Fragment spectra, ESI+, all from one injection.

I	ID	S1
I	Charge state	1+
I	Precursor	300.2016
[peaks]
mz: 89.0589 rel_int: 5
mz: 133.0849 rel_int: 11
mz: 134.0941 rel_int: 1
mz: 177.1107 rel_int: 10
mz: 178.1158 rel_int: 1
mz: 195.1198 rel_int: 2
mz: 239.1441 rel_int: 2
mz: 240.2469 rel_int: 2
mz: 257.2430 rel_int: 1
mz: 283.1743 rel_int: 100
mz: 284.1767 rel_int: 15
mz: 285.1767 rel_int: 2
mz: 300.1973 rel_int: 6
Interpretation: Hexaethylene glycol, OCCOCCOCCOCCOCCOCCO; C12H26O7, [M+NH4]+. No standard was run. Likely class: Organooxygen compounds. RT 129 s.
Peaks:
  283.1743 = C12H27O7+ (NH3 lost)
  133.0849 = C6H13O3+ (piece *CCOCCOCCO)
  89.0589 = C4H9O2+ (piece *CCOCCO)
Possible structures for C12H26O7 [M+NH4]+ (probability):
  Hexaethylene glycol, OCCOCCOCCOCCOCCOCCO, p=0.96
  something else, p=0.04

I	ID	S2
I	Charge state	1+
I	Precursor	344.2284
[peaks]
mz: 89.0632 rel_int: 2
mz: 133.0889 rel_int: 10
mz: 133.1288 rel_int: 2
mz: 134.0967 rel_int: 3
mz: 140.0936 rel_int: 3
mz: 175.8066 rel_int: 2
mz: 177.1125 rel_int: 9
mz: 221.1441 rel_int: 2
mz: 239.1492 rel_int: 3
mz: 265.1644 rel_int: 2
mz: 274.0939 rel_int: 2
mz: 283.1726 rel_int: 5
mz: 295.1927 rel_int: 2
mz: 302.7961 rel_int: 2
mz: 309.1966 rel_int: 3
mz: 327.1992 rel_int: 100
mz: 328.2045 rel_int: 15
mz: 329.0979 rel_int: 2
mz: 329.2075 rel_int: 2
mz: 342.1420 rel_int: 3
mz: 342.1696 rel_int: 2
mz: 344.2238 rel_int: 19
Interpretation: heptaethylene glycol, OCCOCCOCCOCCOCCOCCOCCO; C14H30O8, [M+NH4]+. No standard was run. Likely class: Organooxygen compounds. RT 135 s.
Peaks:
  344.2238 = C14H34NO8+ (precursor)
  327.1992 = C14H31O8+ (NH3 lost)
  283.1726 = C12H27O7+ (piece *OCCOCCOCCOCCOCCOCCO)
  177.1125 = C8H17O4+ (piece *CCOCCOCCOCCO)
Possible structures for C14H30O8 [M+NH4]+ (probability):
  heptaethylene glycol, OCCOCCOCCOCCOCCOCCOCCO, p=0.94
  something else, p=0.06

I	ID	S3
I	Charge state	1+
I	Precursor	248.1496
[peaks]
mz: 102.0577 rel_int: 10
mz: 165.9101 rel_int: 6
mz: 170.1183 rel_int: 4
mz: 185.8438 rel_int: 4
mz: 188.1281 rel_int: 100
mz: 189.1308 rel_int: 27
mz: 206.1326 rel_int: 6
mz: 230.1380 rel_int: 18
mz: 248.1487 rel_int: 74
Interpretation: Likely formula C11H21NO5 ([M+H]+, ion C11H22NO5+). RT 144 s.
Peaks:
  248.1487 = C11H22NO5+ (precursor)
  230.1380 = C11H20NO4+ (H2O lost)
  188.1281 = C9H18NO3+ (C2H4O2 lost)
  170.1183 = C9H16NO2+ (C2H6O3 lost)
Possible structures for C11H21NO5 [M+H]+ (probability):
  3-[(2,4-dihydroxy-3,3-dimethylbutanoyl)amino]propyl acetate, CC(=O)OCCCNC(=O)C(O)C(C)(C)CO, p=0.16
  CC(=O)OCC(C)(C)C(O)C(=O)NCCCO (in silico), p=0.04
  something else, p=0.80

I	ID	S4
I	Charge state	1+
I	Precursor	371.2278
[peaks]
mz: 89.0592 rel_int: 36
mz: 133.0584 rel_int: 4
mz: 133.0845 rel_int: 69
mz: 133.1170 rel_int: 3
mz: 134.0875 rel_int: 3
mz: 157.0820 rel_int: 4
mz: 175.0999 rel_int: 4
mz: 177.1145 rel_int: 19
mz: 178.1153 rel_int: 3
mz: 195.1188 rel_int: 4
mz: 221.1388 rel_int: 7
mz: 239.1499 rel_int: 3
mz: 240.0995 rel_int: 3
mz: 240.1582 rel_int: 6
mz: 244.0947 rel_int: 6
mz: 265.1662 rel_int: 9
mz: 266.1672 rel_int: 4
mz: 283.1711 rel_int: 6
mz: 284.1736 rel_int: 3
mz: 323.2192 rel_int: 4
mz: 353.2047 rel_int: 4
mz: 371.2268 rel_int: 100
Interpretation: Ion formula C16H35O9+; adduct and structure open. RT 149 s.
Peaks:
  371.2268 = C16H35O9+ (precursor)
  265.1662 = C12H25O6+ (C4H10O3 lost)
  239.1499 = C10H23O6+ (C6H12O3 lost)
  221.1388 = C10H21O5+ (C6H14O4 lost)
  195.1188 = C15H15+ (CH20O9 lost)
  133.0845 = C6H13O3+
  89.0592 = C4H9O2+

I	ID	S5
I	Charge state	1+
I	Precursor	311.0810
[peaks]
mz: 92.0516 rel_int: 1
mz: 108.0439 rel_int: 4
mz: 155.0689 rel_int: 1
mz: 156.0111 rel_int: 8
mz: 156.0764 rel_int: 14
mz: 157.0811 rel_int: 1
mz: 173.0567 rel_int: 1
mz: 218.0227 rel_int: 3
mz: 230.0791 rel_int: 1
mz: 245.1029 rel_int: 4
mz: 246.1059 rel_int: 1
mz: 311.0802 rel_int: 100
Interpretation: Sulfadimethoxine, C12H14N4O4S, [M+H]+, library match (level 2). SMILES COc1cc(NS(=O)(=O)c2ccc(N)cc2)nc(OC)n1 A positional isomer or stereoisomer could give the same spectrum. Class: Benzene and substituted derivatives. RT 208 s.
Peaks:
  311.0802 = C12H15N4O4S+ (precursor)
  245.1029 = C12H13N4O2+ (H2O2S lost)
  218.0227 = C6H8N3O4S+ (piece *S(=O)(=O)Nc1cc(OC)nc(OC)n1)
  173.0567 = C6H9N2O4+ (C6H6N2S lost)
  156.0764 = C6H10N3O2+ (piece *Nc1cc(OC)nc(OC)n1)
  156.0111 = C6H6NO2S+ (piece *S(=O)(=O)c1ccc(N)cc1)
  155.0689 = C8H11O3+ (C4H4N4OS lost)
  108.0439 = C6H6NO+
  92.0516 = C3H10NS+

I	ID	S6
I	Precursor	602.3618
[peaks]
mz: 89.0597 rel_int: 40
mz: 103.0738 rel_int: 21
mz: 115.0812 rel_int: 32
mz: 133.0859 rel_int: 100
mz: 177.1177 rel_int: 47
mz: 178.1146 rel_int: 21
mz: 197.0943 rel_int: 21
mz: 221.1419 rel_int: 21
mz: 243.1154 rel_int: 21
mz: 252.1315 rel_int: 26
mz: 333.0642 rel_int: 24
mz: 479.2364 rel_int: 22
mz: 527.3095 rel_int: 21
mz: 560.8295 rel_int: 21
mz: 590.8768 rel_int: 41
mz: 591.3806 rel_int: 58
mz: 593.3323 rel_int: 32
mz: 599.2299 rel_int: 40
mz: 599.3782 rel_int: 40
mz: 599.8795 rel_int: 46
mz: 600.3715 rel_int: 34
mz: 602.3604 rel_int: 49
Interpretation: No confident match or formula. RT 214 s.

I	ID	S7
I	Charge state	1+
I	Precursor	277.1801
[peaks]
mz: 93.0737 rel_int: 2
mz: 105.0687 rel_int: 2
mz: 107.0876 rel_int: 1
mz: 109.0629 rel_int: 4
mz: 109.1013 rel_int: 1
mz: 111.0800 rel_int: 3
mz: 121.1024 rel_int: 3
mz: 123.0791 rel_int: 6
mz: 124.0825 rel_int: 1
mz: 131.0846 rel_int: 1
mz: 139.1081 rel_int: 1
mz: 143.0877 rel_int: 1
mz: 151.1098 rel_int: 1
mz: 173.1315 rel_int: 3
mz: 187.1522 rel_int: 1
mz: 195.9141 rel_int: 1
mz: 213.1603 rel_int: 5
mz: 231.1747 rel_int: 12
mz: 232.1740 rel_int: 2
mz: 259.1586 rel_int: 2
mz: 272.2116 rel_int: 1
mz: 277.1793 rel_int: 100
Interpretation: Likely formula C17H24O3 ([M+H]+, ion C17H25O3+). RT 257 s.
Peaks:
  277.1793 = C17H25O3+ (precursor)
  231.1747 = C16H23O+ (CH2O2 lost)
  173.1315 = C13H17+ (C4H8O3 lost)
  151.1098 = C10H15O+ (C7H10O2 lost)
  131.0846 = C10H11+ (C7H14O3 lost)
  123.0791 = C8H11O+ (C9H14O2 lost)
  121.1024 = C9H13+ (C8H12O3 lost)
  111.0800 = C7H11O+ (C10H14O2 lost)
  109.1013 = C8H13+ (C9H12O3 lost)
  109.0629 = C7H9O+ (C10H16O2 lost)
  105.0687 = C8H9+ (C9H16O3 lost)
Possible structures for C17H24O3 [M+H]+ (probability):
  13-Keto-8(14)-Podocarpen-18-oic acid, CC1(C(=O)O)CCCC2(C)C3CCC(=O)C=C3CCC12, p=0.34
  CC1(C(=O)O)CCC2C(CCC3=CC(=O)CCC32C)C1, p=0.04
  CC(C)=C1CC(C)(C(=O)O)C23CCCC12CC(=O)CC3, p=0.03
  something else, p=0.59

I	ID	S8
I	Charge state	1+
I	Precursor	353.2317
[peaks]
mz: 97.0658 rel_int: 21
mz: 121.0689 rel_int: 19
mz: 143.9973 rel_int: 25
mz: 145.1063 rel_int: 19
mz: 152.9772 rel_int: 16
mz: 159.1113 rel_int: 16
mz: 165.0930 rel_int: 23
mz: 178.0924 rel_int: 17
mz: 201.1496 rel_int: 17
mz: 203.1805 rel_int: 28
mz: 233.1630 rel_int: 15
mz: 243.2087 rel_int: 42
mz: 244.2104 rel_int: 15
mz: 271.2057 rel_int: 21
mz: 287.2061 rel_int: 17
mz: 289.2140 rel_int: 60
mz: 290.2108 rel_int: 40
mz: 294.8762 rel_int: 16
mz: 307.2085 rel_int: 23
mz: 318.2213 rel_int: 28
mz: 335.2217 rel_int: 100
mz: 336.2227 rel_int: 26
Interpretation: Ion formula C20H33O5+; adduct and structure open. RT 270 s.
Peaks:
  335.2217 = C20H31O4+ (H2O lost)
  289.2140 = C19H29O2+ (CH2O2 + H2O lost)
  271.2057 = C19H27O+ (CH6O4 lost)
  243.2087 = C18H27+ (C2H6O5 lost)
  203.1805 = C15H23+ (C5H10O5 lost)
  201.1496 = C11H21O3+ (C9H12O2 lost)
  97.0658 = C6H9O+
Possible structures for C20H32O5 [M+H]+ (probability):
  Prostaglandin H2, CCCCCC(O)C=CC1C2CC(OO2)C1CC=CCCCC(=O)O, p=0.10
  CC1(C(=O)O)CCCC2(C)C3CCC4(O)CC3(CCC12)CC4(O)CO, p=0.04
  something else, p=0.86

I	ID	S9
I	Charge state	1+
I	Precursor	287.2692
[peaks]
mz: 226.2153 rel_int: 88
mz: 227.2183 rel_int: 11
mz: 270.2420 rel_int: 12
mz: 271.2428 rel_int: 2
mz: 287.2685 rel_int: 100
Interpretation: Likely formula C16H34N2O2 ([M+H]+, ion C16H35N2O2+). RT 271 s.
Peaks:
  287.2685 = C16H35N2O2+ (precursor)
  270.2420 = C16H32NO2+ (NH3 lost)
  226.2153 = C14H28NO+ (C2H7NO lost)
Possible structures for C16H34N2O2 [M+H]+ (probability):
  N-[2-(2-hydroxyethylamino)ethyl]dodecanamide, CCCCCCCCCCCC(=O)NCCNCCO, p=0.47
  N-(2-aminoethyl)-N-(2-hydroxyethyl)dodecanamide, CCCCCCCCCCCC(=O)N(CCN)CCO, p=0.05
  something else, p=0.48

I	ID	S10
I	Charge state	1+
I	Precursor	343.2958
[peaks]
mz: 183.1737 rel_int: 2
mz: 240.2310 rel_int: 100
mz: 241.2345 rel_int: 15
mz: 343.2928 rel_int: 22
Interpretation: Ion formula C19H39N2O3+; adduct and structure open. Likely class: Carboxylic acids and derivatives. RT 279 s.
Peaks:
  343.2928 = C19H39N2O3+ (precursor)
  240.2310 = C15H30NO+ (C4H9NO2 lost)

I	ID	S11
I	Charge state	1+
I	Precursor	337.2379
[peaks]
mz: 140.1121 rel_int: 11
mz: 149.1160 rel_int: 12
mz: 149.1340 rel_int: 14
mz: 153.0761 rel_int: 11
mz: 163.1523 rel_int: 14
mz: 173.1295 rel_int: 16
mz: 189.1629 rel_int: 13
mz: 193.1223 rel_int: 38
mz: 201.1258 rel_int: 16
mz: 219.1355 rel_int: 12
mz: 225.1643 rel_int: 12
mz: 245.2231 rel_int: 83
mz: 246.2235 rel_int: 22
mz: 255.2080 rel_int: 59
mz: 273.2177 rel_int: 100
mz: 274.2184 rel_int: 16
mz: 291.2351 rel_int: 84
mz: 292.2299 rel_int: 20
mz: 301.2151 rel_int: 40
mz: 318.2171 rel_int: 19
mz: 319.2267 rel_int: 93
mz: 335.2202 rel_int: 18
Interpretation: Likely formula C20H32O4 ([M+H]+, ion C20H33O4+). RT 289 s.
Peaks:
  319.2267 = C20H31O3+ (H2O lost)
  301.2151 = C20H29O2+ (2 H2O lost)
  273.2177 = C19H29O+ (CH2O2 + H2O lost)
  255.2080 = C19H27+ (CH6O4 lost)
  245.2231 = C18H29+ (C2H4O4 lost)
  225.1643 = C17H21+ (C3H12O4 lost)
  219.1355 = C14H19O2+ (C6H14O2 lost)
  193.1223 = C12H17O2+ (C8H16O2 lost)
  189.1629 = C14H21+ (C6H12O4 lost)
  149.1340 = C11H17+ (C9H16O4 lost)
  149.1160 = C7H17O3+ (C13H16O lost)

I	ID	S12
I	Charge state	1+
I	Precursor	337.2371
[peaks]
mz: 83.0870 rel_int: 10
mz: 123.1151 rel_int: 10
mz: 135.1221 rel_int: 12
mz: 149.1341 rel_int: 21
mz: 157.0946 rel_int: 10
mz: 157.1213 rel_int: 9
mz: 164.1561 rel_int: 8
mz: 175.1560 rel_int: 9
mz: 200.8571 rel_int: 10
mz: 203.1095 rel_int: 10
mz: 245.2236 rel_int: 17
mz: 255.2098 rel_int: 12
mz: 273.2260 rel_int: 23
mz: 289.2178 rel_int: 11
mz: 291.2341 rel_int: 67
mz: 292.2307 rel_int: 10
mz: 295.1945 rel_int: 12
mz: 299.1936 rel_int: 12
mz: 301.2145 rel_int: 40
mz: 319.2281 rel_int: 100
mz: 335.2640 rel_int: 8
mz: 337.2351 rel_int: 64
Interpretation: Ion formula C20H33O4+; adduct and structure open. RT 324 s.
Peaks:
  337.2351 = C20H33O4+ (precursor)
  319.2281 = C20H31O3+ (H2O lost)
  301.2145 = C20H29O2+ (2 H2O lost)
  291.2341 = C19H31O2+ (CH2O2 lost)
  289.2178 = C19H29O2+ (CH4O2 lost)
  255.2098 = C19H27+ (CH6O4 lost)
  245.2236 = C18H29+ (C2H4O4 lost)
  157.1213 = C9H17O2+ (C11H16O2 lost)
  149.1341 = C11H17+ (C9H16O4 lost)
  123.1151 = C9H15+
  83.0870 = C6H11+

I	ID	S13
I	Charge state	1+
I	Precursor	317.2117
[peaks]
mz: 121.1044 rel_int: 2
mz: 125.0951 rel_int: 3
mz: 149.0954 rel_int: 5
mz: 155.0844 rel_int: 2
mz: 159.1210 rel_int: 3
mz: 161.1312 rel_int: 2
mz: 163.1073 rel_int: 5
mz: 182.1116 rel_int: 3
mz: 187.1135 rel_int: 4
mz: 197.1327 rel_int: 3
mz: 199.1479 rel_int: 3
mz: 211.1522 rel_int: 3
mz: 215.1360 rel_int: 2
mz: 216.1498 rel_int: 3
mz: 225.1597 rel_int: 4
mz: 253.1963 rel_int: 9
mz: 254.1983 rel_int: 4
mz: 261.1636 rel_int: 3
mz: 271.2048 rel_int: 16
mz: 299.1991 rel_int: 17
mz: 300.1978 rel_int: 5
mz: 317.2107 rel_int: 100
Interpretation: Ion formula C20H29O3+; adduct and structure open. RT 333 s.
Peaks:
  317.2107 = C20H29O3+ (precursor)
  299.1991 = C20H27O2+ (H2O lost)
  271.2048 = C19H27O+ (CH2O2 lost)
  253.1963 = C19H25+ (CH2O2 + H2O lost)
  199.1479 = C15H19+ (C5H10O3 lost)
  197.1327 = C15H17+ (C5H12O3 lost)
  187.1135 = C13H15O+ (C7H14O2 lost)
  161.1312 = C12H17+ (C8H12O3 lost)
  155.0844 = C12H11+ (C8H18O3 lost)
  149.0954 = C10H13O+ (C10H16O2 lost)
  125.0951 = C8H13O+ (C12H16O2 lost)

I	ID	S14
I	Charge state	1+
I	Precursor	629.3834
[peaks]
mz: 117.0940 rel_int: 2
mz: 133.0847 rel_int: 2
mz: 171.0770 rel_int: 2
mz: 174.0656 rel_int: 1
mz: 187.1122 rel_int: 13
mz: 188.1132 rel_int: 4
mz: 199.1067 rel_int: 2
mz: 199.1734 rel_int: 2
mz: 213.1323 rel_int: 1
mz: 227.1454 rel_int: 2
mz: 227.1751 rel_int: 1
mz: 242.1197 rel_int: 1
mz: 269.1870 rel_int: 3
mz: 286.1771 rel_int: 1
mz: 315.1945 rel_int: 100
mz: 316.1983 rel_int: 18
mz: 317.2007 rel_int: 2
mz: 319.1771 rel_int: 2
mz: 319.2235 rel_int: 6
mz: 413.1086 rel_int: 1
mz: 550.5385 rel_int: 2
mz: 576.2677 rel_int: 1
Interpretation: Ion formula C40H53O6+; adduct and structure open. Likely class: Prenol lipids. RT 342 s.
Peaks:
  319.2235 = C20H31O3+
  315.1945 = C20H27O3+
  187.1122 = C13H15O+

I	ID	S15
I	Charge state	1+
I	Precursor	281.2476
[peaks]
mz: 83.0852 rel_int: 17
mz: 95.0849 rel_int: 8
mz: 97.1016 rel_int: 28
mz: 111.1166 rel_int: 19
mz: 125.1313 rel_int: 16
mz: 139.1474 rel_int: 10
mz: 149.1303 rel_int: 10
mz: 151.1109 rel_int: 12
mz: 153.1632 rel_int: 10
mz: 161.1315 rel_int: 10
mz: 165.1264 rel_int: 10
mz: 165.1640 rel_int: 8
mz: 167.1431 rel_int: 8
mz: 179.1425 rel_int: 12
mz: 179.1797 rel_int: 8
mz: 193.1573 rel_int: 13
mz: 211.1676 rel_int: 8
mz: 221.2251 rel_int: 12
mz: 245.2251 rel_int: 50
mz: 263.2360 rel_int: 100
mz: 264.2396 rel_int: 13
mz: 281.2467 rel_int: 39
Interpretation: Ion formula C18H33O2+; adduct and structure open. Likely class: Fatty Acyls. RT 367 s.
Peaks:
  281.2467 = C18H33O2+ (precursor)
  263.2360 = C18H31O+ (H2O lost)
  245.2251 = C18H29+ (2 H2O lost)
  221.2251 = C16H29+ (C2H4O2 lost)
  211.1676 = C13H23O2+ (C5H10 lost)
  193.1573 = C13H21O+ (C5H12O lost)
  179.1797 = C13H23+ (C5H10O2 lost)
  179.1425 = C12H19O+ (C6H14O lost)
  167.1431 = C11H19O+ (C7H14O lost)
  165.1640 = C12H21+ (C6H12O2 lost)
  165.1264 = C11H17O+ (C7H16O lost)
  153.1632 = C11H21+ (C7H12O2 lost)
  151.1109 = C10H15O+ (C8H18O lost)
  139.1474 = C10H19+ (C8H14O2 lost)
  125.1313 = C9H17+ (C9H16O2 lost)
  111.1166 = C8H15+ (C10H18O2 lost)
  97.1016 = C7H13+ (C11H20O2 lost)
  95.0849 = C7H11+ (C11H22O2 lost)
  83.0852 = C6H11+ (C12H22O2 lost)

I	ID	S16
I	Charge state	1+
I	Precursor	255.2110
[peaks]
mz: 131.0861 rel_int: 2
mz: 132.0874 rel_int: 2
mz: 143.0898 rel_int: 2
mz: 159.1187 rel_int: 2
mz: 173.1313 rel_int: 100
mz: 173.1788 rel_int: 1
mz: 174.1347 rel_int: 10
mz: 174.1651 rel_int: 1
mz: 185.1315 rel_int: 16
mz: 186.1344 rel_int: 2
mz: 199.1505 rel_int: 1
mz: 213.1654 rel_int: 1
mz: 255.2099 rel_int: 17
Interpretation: Ion formula C19H27+; adduct and structure open. Possibly formed in the source. RT 392 s.
Peaks:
  255.2099 = C19H27+ (precursor)
  185.1315 = C14H17+ (C5H10 lost)
  173.1313 = C13H17+ (C6H10 lost)

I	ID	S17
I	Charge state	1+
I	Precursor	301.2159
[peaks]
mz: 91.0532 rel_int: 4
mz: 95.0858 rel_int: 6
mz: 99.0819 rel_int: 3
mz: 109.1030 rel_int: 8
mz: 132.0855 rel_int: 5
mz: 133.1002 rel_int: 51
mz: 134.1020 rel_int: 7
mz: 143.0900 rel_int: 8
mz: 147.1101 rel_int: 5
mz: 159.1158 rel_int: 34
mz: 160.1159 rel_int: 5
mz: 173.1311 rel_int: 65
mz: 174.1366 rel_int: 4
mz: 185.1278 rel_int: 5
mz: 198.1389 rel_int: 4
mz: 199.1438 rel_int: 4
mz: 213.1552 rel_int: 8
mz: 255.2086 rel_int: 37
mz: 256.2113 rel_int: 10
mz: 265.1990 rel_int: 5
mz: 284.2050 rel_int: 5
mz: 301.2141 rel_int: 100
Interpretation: Ion formula C20H29O2+; adduct and structure open. Likely class: Prenol lipids. RT 392 s.
Peaks:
  301.2141 = C20H29O2+ (precursor)
  255.2086 = C19H27+ (CH2O2 lost)
  173.1311 = C13H17+ (C7H12O2 lost)
  159.1158 = C12H15+ (C8H14O2 lost)
  133.1002 = C10H13+ (C10H16O2 lost)
  99.0819 = C6H11O+
  95.0858 = C7H11+
  91.0532 = C7H7+

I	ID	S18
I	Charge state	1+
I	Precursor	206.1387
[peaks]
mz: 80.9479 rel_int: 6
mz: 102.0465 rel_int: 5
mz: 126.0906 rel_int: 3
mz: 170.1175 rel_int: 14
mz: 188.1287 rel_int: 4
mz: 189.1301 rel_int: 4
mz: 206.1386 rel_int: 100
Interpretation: Likely formula C9H19NO4 ([M+H]+, ion C9H20NO4+). RT 394 s.
Peaks:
  206.1386 = C9H20NO4+ (precursor)
  188.1287 = C9H18NO3+ (H2O lost)
  170.1175 = C9H16NO2+ (2 H2O lost)
  126.0906 = C7H12NO+ (C2H8O3 lost)

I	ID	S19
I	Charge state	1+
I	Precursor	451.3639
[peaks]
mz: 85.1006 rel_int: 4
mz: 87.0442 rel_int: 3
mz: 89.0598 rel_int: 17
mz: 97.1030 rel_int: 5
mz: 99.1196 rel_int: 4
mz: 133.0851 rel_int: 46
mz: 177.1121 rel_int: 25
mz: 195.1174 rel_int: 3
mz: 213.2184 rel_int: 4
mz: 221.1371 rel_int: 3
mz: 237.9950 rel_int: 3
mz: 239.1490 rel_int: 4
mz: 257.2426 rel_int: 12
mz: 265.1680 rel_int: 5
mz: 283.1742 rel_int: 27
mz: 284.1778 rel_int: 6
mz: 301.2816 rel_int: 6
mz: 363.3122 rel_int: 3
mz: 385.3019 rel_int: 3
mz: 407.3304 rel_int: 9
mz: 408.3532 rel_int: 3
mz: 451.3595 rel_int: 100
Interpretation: Likely formula C24H50O7 ([M+H]+, ion C24H51O7+). Likely class: Organooxygen compounds. RT 401 s.
Peaks:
  451.3595 = C24H51O7+ (precursor)
  363.3122 = C20H43O5+ (C4H8O2 lost)
  283.1742 = C12H27O7+ (C12H24 lost)
  239.1490 = C10H23O6+
  87.0442 = C4H7O2+
  85.1006 = C6H13+
Possible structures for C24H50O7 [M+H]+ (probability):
  Hexaethylene glycol monododecyl ether, CCCCCCCCCCCCOCCOCCOCCOCCOCCOCCO, p=0.46
  something else, p=0.54

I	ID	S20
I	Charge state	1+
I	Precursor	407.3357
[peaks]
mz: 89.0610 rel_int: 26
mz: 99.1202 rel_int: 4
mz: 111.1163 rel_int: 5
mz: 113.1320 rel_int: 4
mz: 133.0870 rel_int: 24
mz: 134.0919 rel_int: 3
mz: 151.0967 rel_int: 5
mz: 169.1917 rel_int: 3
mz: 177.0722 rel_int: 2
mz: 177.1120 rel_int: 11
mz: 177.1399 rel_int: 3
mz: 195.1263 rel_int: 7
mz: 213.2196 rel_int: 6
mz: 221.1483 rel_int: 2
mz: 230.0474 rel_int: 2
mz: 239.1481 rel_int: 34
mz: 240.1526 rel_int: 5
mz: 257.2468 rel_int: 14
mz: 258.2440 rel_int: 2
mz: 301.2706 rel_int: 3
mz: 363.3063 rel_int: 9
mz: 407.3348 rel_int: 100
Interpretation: Tentative: Laureth-5 (C22H46O6, [M+H]+), C(CCCCCCCC)CCCOCCOCCOCCOCCOCCO, or a close isomer. Chain isomers are possible. (Organic oxygen compounds / Organooxygen compounds). RT 401 s.
Peaks:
  407.3348 = C22H47O6+ (precursor)
  239.1481 = C10H23O6+ (C12H24 lost)
  151.0967 = C6H15O4+
  113.1320 = C8H17+
  111.1163 = C8H15+

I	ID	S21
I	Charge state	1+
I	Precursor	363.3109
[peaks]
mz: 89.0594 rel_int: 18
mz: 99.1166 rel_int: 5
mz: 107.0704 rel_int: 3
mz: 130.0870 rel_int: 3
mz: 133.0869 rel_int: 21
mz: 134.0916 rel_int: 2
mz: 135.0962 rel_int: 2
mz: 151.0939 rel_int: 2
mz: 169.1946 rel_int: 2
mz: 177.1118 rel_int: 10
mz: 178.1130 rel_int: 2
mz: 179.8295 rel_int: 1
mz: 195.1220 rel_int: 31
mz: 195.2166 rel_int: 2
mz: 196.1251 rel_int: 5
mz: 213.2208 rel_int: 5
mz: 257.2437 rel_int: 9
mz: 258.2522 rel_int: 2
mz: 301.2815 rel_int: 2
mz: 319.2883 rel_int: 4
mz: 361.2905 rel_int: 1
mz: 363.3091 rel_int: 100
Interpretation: Tentative: 3,6,9,12-Tetraoxatetracosan-1-ol (C20H42O5, [M+H]+), CCCCCCCCCCCCOCCOCCOCCOCCO, or a close isomer. Chain isomers are possible. RT 402 s.
Peaks:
  363.3091 = C20H43O5+ (precursor)
  213.2208 = C14H29O+ (C6H14O4 lost)
  195.1220 = C8H19O5+ (C12H24 lost)
  169.1946 = C12H25+ (C8H18O5 lost)

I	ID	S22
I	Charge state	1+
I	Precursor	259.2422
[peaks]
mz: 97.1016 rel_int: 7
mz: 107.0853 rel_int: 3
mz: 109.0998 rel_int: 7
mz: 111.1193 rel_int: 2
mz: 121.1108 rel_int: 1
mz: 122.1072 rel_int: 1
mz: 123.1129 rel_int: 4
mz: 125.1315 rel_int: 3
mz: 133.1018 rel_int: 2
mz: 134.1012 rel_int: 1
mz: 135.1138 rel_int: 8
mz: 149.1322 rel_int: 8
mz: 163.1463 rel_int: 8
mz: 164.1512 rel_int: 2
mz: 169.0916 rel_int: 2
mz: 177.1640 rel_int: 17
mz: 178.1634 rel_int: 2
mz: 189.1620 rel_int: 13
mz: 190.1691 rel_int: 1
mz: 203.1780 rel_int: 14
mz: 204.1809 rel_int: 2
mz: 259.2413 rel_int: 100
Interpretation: Ion formula C19H31+; adduct and structure open. RT 440 s.
Peaks:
  259.2413 = C19H31+ (precursor)
  203.1780 = C15H23+ (C4H8 lost)
  189.1620 = C14H21+ (C5H10 lost)
  177.1640 = C13H21+ (C6H10 lost)
  163.1463 = C12H19+ (C7H12 lost)
  149.1322 = C11H17+ (C8H14 lost)
  133.1018 = C10H13+ (C9H18 lost)
  125.1315 = C9H17+ (C10H14 lost)
  109.0998 = C8H13+ (C11H18 lost)
  107.0853 = C8H11+ (C11H20 lost)
  97.1016 = C7H13+ (C12H18 lost)

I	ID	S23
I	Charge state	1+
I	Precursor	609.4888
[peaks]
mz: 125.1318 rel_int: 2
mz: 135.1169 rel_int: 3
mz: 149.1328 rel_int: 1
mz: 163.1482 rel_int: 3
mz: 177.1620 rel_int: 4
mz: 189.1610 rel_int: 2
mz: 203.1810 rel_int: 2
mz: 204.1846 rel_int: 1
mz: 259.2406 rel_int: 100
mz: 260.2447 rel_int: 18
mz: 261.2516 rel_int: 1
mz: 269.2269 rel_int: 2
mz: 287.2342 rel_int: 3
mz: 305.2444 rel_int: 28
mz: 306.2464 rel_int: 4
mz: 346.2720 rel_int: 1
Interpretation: Ion formula C40H65O4+; adduct and structure open. RT 447 s.
Peaks:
  305.2444 = C20H33O2+
  259.2406 = C19H31+
  177.1620 = C13H21+
Possible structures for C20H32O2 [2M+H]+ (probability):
  8(14)-Abietenic acid, CC(C)C1C=C2CCC3C(C)(C(=O)O)CCCC3(C)C2CC1, p=0.30
  Dihydroisopimaric acid, CCC1(C)CCC2C(=CCC3C(C)(C(=O)O)CCCC23C)C1, p=0.11
  CC(C)C1CCC2(C)C(CCC3C4(C)CCCC32OC4=O)C1, p=0.07
  something else, p=0.52

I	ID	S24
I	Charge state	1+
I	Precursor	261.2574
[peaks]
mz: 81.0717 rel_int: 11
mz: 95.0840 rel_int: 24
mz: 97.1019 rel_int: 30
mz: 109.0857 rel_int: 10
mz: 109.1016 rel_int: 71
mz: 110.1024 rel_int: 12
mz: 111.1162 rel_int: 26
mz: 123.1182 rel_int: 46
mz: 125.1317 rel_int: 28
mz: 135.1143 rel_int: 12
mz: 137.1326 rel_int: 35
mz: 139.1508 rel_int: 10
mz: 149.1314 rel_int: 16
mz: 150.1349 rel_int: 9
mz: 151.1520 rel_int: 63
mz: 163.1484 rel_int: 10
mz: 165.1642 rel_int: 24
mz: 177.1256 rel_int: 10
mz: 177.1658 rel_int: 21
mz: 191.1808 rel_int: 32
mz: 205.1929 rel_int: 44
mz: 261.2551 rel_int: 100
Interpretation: Ion formula C19H33+; adduct and structure open. RT 455 s.
Peaks:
  261.2551 = C19H33+ (precursor)
  205.1929 = C15H25+ (C4H8 lost)
  191.1808 = C14H23+ (C5H10 lost)
  165.1642 = C12H21+ (C7H12 lost)
  163.1484 = C12H19+ (C7H14 lost)
  149.1314 = C11H17+ (C8H16 lost)
  137.1326 = C10H17+ (C9H16 lost)
  125.1317 = C9H17+ (C10H16 lost)
  123.1182 = C9H15+ (C10H18 lost)
  111.1162 = C8H15+ (C11H18 lost)
  109.1016 = C8H13+ (C11H20 lost)
  97.1019 = C7H13+ (C12H20 lost)
  95.0840 = C7H11+ (C12H22 lost)

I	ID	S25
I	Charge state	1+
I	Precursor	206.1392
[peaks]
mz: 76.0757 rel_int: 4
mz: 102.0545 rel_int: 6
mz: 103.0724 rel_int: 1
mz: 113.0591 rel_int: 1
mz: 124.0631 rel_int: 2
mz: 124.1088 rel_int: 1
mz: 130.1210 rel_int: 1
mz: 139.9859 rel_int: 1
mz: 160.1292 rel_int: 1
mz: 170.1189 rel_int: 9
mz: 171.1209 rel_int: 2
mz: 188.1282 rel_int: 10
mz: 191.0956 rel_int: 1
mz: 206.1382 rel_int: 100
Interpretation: C9H19NO4, [M+H]+: Dexpanthenol or an isomer (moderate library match). CC(C)(CO)C(O)C(=O)NCCCO. (Lipids and lipid-like molecules > Fatty Acyls). RT 530 s.
Peaks:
  206.1382 = C9H20NO4+ (precursor)
  188.1282 = C9H18NO3+ (H2O lost)
  170.1189 = C9H16NO2+ (2 H2O lost)
  113.0591 = C6H9O2+ (C3H11NO2 lost)
  102.0545 = C4H8NO2+ (C5H12O2 lost)
  76.0757 = C3H10NO+ (C6H10O3 lost)

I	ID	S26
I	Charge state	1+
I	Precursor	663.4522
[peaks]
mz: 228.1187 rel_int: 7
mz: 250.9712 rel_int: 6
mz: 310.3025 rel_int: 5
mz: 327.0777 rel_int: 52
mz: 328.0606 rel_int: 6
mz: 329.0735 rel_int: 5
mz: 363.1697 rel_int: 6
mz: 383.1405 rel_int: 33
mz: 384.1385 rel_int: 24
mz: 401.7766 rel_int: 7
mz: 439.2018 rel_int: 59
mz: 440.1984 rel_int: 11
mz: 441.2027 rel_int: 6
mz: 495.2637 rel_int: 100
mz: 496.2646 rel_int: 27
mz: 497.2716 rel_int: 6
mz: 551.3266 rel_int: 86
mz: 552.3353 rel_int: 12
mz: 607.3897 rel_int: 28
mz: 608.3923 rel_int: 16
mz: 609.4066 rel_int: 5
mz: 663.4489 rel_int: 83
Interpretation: Tentative: Tris(2,4-di-tert-butylphenyl)phosphate (C42H63O4P, [M+H]+), CC(C)(C)c1ccc(OP(=O)(Oc2ccc(C(C)(C)C)cc2C(C)(C)C)Oc2ccc(C(C)(C)C)cc2C(C)(C)C)c(C(C)(C)C)c1, or a close isomer. Belongs to Organic phosphoric acids and derivatives. RT 567 s.
Peaks:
  663.4489 = C42H64O4P+ (precursor)
  607.3897 = C38H56O4P+ (C4H8 lost)
  551.3266 = C34H48O4P+ (C8H16 lost)
  495.2637 = C30H40O4P+ (C12H24 lost)
  439.2018 = C26H32O4P+
  383.1405 = C22H24O4P+

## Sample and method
Organism or sample type: Homo sapiens
Mass spectrometer: maXis
Preparation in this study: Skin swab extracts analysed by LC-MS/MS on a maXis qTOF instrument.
Sample: material: skin swab extract
Data set: skin swabs
MassIVE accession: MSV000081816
